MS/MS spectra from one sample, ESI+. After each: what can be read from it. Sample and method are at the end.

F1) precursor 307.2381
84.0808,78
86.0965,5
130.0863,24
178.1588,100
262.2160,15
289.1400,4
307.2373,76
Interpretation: The ion is C18H31N2O2+. Observed at 2.5 min.
Peak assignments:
- 307.2373 = precursor
- 262.2160 = C17H28NO+
- 178.1588 = C12H20N+
- 130.0863 = C6H12NO2+
- 86.0965 = C5H12N+
- 84.0808 = C5H10N+

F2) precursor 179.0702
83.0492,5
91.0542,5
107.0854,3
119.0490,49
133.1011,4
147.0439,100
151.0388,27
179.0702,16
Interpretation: The ion is C10H11O3+. Observed at 2.0 min.
Peak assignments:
- 179.0702 = precursor
- 151.0388 = C8H7O3+
- 147.0439 = C9H7O2+
- 119.0490 = C8H7O+
- 91.0542 = C7H7+
- 83.0492 = C5H7O+

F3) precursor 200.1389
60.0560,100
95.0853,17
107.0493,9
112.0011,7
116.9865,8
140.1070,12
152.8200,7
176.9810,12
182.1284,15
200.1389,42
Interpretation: The ion is C9H18N3O2+. Observed at 1.9 min.
Peak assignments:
- 200.1389 = precursor
- 182.1284 = C9H16N3O+
- 140.1070 = C8H14NO+
- 107.0493 = C7H7O+
- 95.0853 = C7H11+

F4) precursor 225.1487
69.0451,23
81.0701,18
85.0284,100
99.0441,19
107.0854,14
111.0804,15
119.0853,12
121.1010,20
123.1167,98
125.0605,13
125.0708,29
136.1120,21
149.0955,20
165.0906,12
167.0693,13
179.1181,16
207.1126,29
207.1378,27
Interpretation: The ion is C13H21O3+. Observed at 2.3 min.
Ranked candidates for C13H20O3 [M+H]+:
- CC(=O)CC(=O)C1=C(C)CC(O)CC1(C)C (0.10)
- other (0.90)
Peak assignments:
- 207.1378 = C13H19O2+
- 167.0693 = C9H11O3+
- 165.0906 = C10H13O2+
- 149.0955 = C10H13O+
- 125.0605 = C7H9O2+
- 123.1167 = C9H15+
- 121.1010 = C9H13+
- 119.0853 = C9H11+
- 111.0804 = C7H11O+
- 107.0854 = C8H11+
- 99.0441 = C5H7O2+
- 85.0284 = C4H5O2+
- 81.0701 = C6H9+

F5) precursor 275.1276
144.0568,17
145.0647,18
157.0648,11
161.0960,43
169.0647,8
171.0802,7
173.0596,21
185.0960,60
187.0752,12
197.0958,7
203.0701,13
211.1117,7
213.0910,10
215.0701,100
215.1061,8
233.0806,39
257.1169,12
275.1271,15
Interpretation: The ion is C16H19O4+. Observed at 2.6 min.
Peak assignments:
- 275.1271 = precursor
- 257.1169 = C16H17O3+
- 233.0806 = C13H13O4+
- 215.1061 = C14H15O2+
- 215.0701 = C13H11O3+
- 213.0910 = C14H13O2+
- 211.1117 = C15H15O+
- 203.0701 = C12H11O3+
- 197.0958 = C14H13O+
- 187.0752 = C12H11O2+
- 185.0960 = C13H13O+
- 173.0596 = C11H9O2+
- 171.0802 = C12H11O+
- 169.0647 = C12H9O+
- 161.0960 = C11H13O+
- 157.0648 = C11H9O+
- 145.0647 = C10H9O+
- 144.0568 = C10H8O+•

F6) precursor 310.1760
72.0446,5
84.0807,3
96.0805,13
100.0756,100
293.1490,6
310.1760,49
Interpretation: Ion formula probably C15H24N3O4+. Observed at 2.2 min.
Ranked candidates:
- 2-amino-4-methoxy-5-(3-morpholin-4-ylpropoxy)benzamide, COc1cc(N)c(C(N)=O)cc1OCCCN1CCOCC1 as [M+H]+ (0.10)
- 2-[(2-morpholin-4-ylacetyl)amino]-3-phenylpropanoic acid, O=C(CN1CCOCC1)NC(Cc1ccccc1)C(=O)O as [M+NH4]+ (0.09)
- other (0.81)
Peak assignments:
- 310.1760 = precursor
- 293.1490 = C15H21N2O4+
- 100.0756 = C5H10NO+
- 96.0805 = C6H10N+
- 72.0446 = C3H6NO+

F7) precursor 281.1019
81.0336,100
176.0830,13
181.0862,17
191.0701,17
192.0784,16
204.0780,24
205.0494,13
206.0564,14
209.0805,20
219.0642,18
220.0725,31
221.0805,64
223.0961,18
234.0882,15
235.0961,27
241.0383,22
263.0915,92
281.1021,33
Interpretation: The ion is C14H17O6+. Observed at 2.1 min.
Peak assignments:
- 281.1021 = precursor
- 263.0915 = C14H15O5+
- 235.0961 = C13H15O4+
- 234.0882 = C13H14O4+•
- 223.0961 = C12H15O4+
- 221.0805 = C12H13O4+
- 220.0725 = C12H12O4+•
- 219.0642 = C12H11O4+
- 209.0805 = C11H13O4+
- 206.0564 = C11H10O4+•
- 205.0494 = C11H9O4+
- 204.0780 = C12H12O3+•
- 192.0784 = C11H12O3+•
- 191.0701 = C11H11O3+
- 181.0862 = C10H13O3+
- 176.0830 = C11H12O2+•
- 81.0336 = C5H5O+

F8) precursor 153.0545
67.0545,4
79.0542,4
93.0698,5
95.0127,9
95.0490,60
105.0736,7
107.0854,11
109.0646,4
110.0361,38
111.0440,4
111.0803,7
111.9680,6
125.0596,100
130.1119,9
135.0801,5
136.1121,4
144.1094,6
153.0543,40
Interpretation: The ion is C8H9O3+. Possibly formed in the source. Observed at 2.2 min.
Peak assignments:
- 153.0543 = precursor
- 125.0596 = C7H9O2+
- 111.0440 = C6H7O2+
- 110.0361 = C6H6O2+•
- 109.0646 = C7H9O+
- 95.0490 = C6H7O+
- 95.0127 = C5H3O2+
- 79.0542 = C6H7+

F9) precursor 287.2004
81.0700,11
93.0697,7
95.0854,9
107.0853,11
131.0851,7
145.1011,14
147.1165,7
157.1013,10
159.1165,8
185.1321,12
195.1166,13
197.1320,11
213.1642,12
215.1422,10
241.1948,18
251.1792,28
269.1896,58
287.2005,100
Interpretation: The ion is C19H27O2+. Observed at 2.1 min.
Ranked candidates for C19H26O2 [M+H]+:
- CC12CCC3C(CC=C4CCCCC43C)C1CC(=O)C2=O (0.06)
- CC12CCC3C(CC=C4CCCC(=O)C43C)C1CCC2=O (0.04)
- other (0.90)
Peak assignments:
- 287.2005 = precursor
- 269.1896 = C19H25O+
- 251.1792 = C19H23+
- 241.1948 = C18H25+
- 215.1422 = C15H19O+
- 213.1642 = C16H21+
- 197.1320 = C15H17+
- 185.1321 = C14H17+
- 159.1165 = C12H15+
- 157.1013 = C12H13+
- 147.1165 = C11H15+
- 145.1011 = C11H13+
- 131.0851 = C10H11+
- 107.0853 = C8H11+
- 95.0854 = C7H11+
- 93.0697 = C7H9+
- 81.0700 = C6H9+

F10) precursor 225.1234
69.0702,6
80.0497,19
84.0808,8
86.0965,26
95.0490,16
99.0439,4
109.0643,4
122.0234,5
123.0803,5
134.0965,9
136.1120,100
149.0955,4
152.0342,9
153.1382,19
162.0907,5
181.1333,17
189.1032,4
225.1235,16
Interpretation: Likely formula C11H16N2O3 ([M+H]+, ion C11H17N2O3+). Observed at 2.2 min.
Ranked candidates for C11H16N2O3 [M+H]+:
- NCCCCCn1c(C=O)ccc1C(=O)O (in silico) (0.12)
- other (0.88)
Peak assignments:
- 225.1235 = precursor
- 181.1333 = C10H17N2O+
- 162.0907 = C10H12NO+
- 153.1382 = C9H17N2+
- 152.0342 = C7H6NO3+
- 149.0955 = C10H13O+
- 136.1120 = C9H14N+
- 134.0965 = C9H12N+
- 123.0803 = C8H11O+
- 122.0234 = C6H4NO2+
- 95.0490 = C6H7O+
- 86.0965 = C5H12N+
- 84.0808 = C5H10N+
- 80.0497 = C5H6N+
- 69.0702 = C5H9+

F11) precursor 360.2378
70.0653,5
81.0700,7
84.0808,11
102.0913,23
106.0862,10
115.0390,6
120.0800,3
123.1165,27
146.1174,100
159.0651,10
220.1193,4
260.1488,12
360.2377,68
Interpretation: Likely formula C18H33NO6 ([M+H]+, ion C18H34NO6+). Observed at 2.5 min.
Ranked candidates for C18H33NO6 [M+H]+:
- COC(=O)CCC(=O)OC1CC(C)(C)N(OCC(C)(C)O)C(C)(C)C1 (0.04)
- CC(C)(O)CON1C(C)(C)CC(OC(=O)CCCC(=O)O)CC1(C)C (0.03)
- CC1(C)CC(O)CC(C)(C)N1CCOCCOC(=O)CCCC(=O)O (in silico) (0.03)
- other (0.90)
Peak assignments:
- 360.2377 = precursor
- 260.1488 = C12H22NO5+
- 159.0651 = C7H11O4+
- 146.1174 = C7H16NO2+
- 123.1165 = C9H15+
- 115.0390 = C5H7O3+
- 106.0862 = C4H12NO2+
- 102.0913 = C5H12NO+
- 84.0808 = C5H10N+
- 81.0700 = C6H9+
- 70.0653 = C4H8N+

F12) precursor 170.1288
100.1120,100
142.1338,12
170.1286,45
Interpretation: Likely formula C8H15N3O ([M+H]+, ion C8H16N3O+). Observed at 2.5 min.
Ranked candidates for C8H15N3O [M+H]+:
- 2-amino-4-pentyl-1,4-dihydroimidazol-5-one, CCCCCC1N=C(N)NC1=O (0.49)
- 2-amino-4-methyl-4-(2-methylpropyl)-1H-imidazol-5-one, CC(C)CC1(C)N=C(N)NC1=O (0.04)
- other (0.47)
Peak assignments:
- 170.1286 = precursor
- 142.1338 = C7H16N3+
- 100.1120 = C6H14N+

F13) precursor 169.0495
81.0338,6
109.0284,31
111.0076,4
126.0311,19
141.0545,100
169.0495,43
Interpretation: Likely formula C8H8O4 ([M+H]+, ion C8H9O4+). Observed at 1.8 min.
Ranked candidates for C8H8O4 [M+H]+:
- 2,6-Dimethoxyquinone, COC1=CC(=O)C=C(OC)C1=O (0.30)
- 2,5-Dimethoxy-1,4-benzoquinone, COC1=CC(=O)C(OC)=CC1=O (0.17)
- 4,5-dimethoxycyclohexa-3,5-diene-1,2-dione, COC1=CC(=O)C(=O)C=C1OC (0.09)
- 3,5-dimethoxycyclohexa-3,5-diene-1,2-dione, COC1=CC(=O)C(=O)C(OC)=C1 (0.05)
- other (0.39)
Peak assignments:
- 169.0495 = precursor
- 141.0545 = C7H9O3+
- 126.0311 = C6H6O3+•
- 109.0284 = C6H5O2+
- 81.0338 = C5H5O+

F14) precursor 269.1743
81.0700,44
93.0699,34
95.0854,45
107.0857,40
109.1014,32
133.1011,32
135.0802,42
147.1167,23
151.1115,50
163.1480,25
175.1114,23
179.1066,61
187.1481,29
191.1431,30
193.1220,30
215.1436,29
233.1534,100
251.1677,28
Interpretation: Likely formula C15H24O4 ([M+H]+, ion C15H25O4+). Observed at 2.4 min.
Ranked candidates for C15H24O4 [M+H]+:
- Deoxydihydro-artemisinin, CC1CCC2C(C)C(O)OC3OC4(C)CCC1C32O4 (0.10)
- CC1CCC2C(C)COC3OC4(C)CCC1C32OO4 (0.03)
- other (0.87)
Peak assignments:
- 233.1534 = C15H21O2+
- 215.1436 = C15H19O+
- 193.1220 = C12H17O2+
- 191.1431 = C13H19O+
- 187.1481 = C14H19+
- 179.1066 = C11H15O2+
- 175.1114 = C12H15O+
- 163.1480 = C12H19+
- 151.1115 = C10H15O+
- 147.1167 = C11H15+
- 135.0802 = C9H11O+
- 133.1011 = C10H13+
- 109.1014 = C8H13+
- 107.0857 = C8H11+
- 95.0854 = C7H11+
- 93.0699 = C7H9+
- 81.0700 = C6H9+

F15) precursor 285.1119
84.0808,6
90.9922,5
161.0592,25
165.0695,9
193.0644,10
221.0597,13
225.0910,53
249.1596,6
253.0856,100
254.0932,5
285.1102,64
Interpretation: Unknown. Observed at 2.0 min.

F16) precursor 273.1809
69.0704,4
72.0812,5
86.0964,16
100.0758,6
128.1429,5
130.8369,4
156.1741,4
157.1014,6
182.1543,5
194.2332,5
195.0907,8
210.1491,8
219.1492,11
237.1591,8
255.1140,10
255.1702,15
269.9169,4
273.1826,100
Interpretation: Not annotated. Observed at 2.5 min.

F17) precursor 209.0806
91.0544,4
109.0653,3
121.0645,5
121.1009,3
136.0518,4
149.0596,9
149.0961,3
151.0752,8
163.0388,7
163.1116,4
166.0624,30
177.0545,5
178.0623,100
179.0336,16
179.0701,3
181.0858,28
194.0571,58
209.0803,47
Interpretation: The ion is C11H13O4+. Observed at 2.1 min.
Peak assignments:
- 209.0803 = precursor
- 194.0571 = C10H10O4+•
- 181.0858 = C10H13O3+
- 179.0336 = C9H7O4+
- 178.0623 = C10H10O3+•
- 177.0545 = C10H9O3+
- 166.0624 = C9H10O3+•
- 163.0388 = C9H7O3+
- 151.0752 = C9H11O2+
- 149.0596 = C9H9O2+
- 121.0645 = C8H9O+

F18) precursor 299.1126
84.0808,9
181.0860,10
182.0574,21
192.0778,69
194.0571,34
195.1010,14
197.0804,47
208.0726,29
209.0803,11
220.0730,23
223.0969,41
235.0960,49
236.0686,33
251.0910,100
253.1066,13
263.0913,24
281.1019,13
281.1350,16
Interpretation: The ion is C14H19O7+. Observed at 2.1 min.
Peak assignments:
- 281.1019 = C14H17O6+
- 263.0913 = C14H15O5+
- 253.1066 = C13H17O5+
- 251.0910 = C13H15O5+
- 236.0686 = C12H12O5+•
- 235.0960 = C13H15O4+
- 223.0969 = C12H15O4+
- 220.0730 = C12H12O4+•
- 209.0803 = C11H13O4+
- 208.0726 = C11H12O4+•
- 197.0804 = C10H13O4+
- 195.1010 = C11H15O3+
- 194.0571 = C10H10O4+•
- 192.0778 = C11H12O3+•
- 182.0574 = C9H10O4+•
- 181.0860 = C10H13O3+

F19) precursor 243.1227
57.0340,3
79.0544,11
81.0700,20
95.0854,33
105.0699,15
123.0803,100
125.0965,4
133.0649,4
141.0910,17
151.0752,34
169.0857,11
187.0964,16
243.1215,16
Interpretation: The ion is C12H19O5+. Observed at 2.4 min.
Peak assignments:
- 243.1215 = precursor
- 187.0964 = C9H15O4+
- 169.0857 = C9H13O3+
- 151.0752 = C9H11O2+
- 141.0910 = C8H13O2+
- 133.0649 = C9H9O+
- 123.0803 = C8H11O+
- 105.0699 = C8H9+
- 95.0854 = C7H11+
- 81.0700 = C6H9+
- 79.0544 = C6H7+

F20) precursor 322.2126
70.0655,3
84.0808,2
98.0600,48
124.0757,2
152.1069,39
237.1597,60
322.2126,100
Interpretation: Likely formula C17H27N3O3 ([M+H]+, ion C17H28N3O3+). Observed at 2.5 min.
Peak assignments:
- 322.2126 = precursor
- 237.1597 = C13H21N2O2+
- 152.1069 = C9H14NO+
- 98.0600 = C5H8NO+
- 70.0655 = C4H8N+

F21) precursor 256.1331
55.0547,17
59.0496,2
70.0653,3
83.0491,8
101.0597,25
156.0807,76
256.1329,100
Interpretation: Likely formula C16H18NO2 ([M]+, ion C16H18NO2+). Observed at 2.5 min.
Ranked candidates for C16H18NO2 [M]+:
- O=C(O)CCCC[n+]1ccc(-c2ccccc2)cc1 (in silico) (0.18)
- O=C(O)CCCC[n+]1cccc(-c2ccccc2)c1 (in silico) (0.03)
- other (0.79)
Peak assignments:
- 256.1329 = precursor
- 156.0807 = C11H10N+
- 101.0597 = C5H9O2+
- 83.0491 = C5H7O+
- 70.0653 = C4H8N+
- 55.0547 = C4H7+

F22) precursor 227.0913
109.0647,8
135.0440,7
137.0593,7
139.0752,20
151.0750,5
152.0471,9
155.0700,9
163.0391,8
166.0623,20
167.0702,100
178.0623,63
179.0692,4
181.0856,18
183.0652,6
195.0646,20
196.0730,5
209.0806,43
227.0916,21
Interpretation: Likely formula C11H14O5 ([M+H]+, ion C11H15O5+). Observed at 2.1 min.
Peak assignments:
- 227.0916 = precursor
- 209.0806 = C11H13O4+
- 195.0646 = C10H11O4+
- 183.0652 = C9H11O4+
- 181.0856 = C10H13O3+
- 178.0623 = C10H10O3+•
- 167.0702 = C9H11O3+
- 166.0623 = C9H10O3+•
- 163.0391 = C9H7O3+
- 155.0700 = C8H11O3+
- 151.0750 = C9H11O2+
- 139.0752 = C8H11O2+
- 137.0593 = C8H9O2+
- 135.0440 = C8H7O2+
- 109.0647 = C7H9O+

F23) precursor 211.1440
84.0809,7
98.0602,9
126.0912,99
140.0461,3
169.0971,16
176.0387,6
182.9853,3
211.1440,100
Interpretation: Likely formula C11H18N2O2 ([M+H]+, ion C11H19N2O2+). Observed at 1.8 min.
Peak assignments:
- 211.1440 = precursor
- 169.0971 = C8H13N2O2+
- 126.0912 = C7H12NO+
- 98.0602 = C5H8NO+
- 84.0809 = C5H10N+

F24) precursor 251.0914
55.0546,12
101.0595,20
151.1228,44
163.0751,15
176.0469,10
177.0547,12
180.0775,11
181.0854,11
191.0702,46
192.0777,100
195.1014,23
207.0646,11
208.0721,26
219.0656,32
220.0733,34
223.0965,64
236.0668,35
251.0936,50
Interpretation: The ion is C13H15O5+. Observed at 2.2 min.
Peak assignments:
- 251.0936 = precursor
- 236.0668 = C12H12O5+•
- 223.0965 = C12H15O4+
- 220.0733 = C12H12O4+•
- 219.0656 = C12H11O4+
- 208.0721 = C11H12O4+•
- 207.0646 = C11H11O4+
- 195.1014 = C11H15O3+
- 192.0777 = C11H12O3+•
- 191.0702 = C11H11O3+
- 181.0854 = C10H13O3+
- 180.0775 = C10H12O3+•
- 177.0547 = C10H9O3+
- 176.0469 = C10H8O3+•
- 163.0751 = C10H11O2+
- 101.0595 = C5H9O2+
- 55.0546 = C4H7+

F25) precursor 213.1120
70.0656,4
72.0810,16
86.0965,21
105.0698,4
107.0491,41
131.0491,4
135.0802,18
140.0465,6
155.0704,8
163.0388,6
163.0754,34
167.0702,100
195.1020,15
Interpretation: Formula only (level 4): C11H16O4, [M+H]+. Observed at 2.1 min.
Peak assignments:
- 195.1020 = C11H15O3+
- 167.0702 = C9H11O3+
- 163.0754 = C10H11O2+
- 155.0704 = C8H11O3+
- 135.0802 = C9H11O+
- 131.0491 = C9H7O+
- 107.0491 = C7H7O+
- 105.0698 = C8H9+

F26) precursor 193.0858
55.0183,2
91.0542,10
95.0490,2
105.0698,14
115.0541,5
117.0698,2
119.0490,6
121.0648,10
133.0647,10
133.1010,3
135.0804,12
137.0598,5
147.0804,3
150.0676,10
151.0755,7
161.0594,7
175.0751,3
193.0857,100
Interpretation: The ion is C11H13O3+. Observed at 2.1 min.
Peak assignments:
- 193.0857 = precursor
- 175.0751 = C11H11O2+
- 161.0594 = C10H9O2+
- 151.0755 = C9H11O2+
- 150.0676 = C9H10O2+•
- 147.0804 = C10H11O+
- 137.0598 = C8H9O2+
- 135.0804 = C9H11O+
- 133.0647 = C9H9O+
- 121.0648 = C8H9O+
- 119.0490 = C8H7O+
- 117.0698 = C9H9+
- 115.0541 = C9H7+
- 105.0698 = C8H9+
- 95.0490 = C6H7O+
- 91.0542 = C7H7+
- 55.0183 = C3H3O+

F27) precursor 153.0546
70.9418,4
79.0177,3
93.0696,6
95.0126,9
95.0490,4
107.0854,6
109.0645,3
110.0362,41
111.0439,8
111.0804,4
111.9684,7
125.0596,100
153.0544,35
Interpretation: The ion is C8H9O3+. Possibly formed in the source. Observed at 1.8 min.
Peak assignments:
- 153.0544 = precursor
- 125.0596 = C7H9O2+
- 111.0439 = C6H7O2+
- 110.0362 = C6H6O2+•
- 95.0126 = C5H3O2+

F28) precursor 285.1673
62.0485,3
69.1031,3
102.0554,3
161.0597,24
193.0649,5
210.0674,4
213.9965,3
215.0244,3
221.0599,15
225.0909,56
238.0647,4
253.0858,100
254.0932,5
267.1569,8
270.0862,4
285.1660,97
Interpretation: No confident match or formula. Observed at 1.8 min.

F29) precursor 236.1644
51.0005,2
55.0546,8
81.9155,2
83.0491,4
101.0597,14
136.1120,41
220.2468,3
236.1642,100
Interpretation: The ion is C14H22NO2+. Observed at 2.1 min.
Peak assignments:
- 236.1642 = precursor
- 136.1120 = C9H14N+
- 101.0597 = C5H9O2+
- 83.0491 = C5H7O+
- 55.0546 = C4H7+

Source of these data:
Source given for the study: environmental samples
MS platform: Q Exactive
Method: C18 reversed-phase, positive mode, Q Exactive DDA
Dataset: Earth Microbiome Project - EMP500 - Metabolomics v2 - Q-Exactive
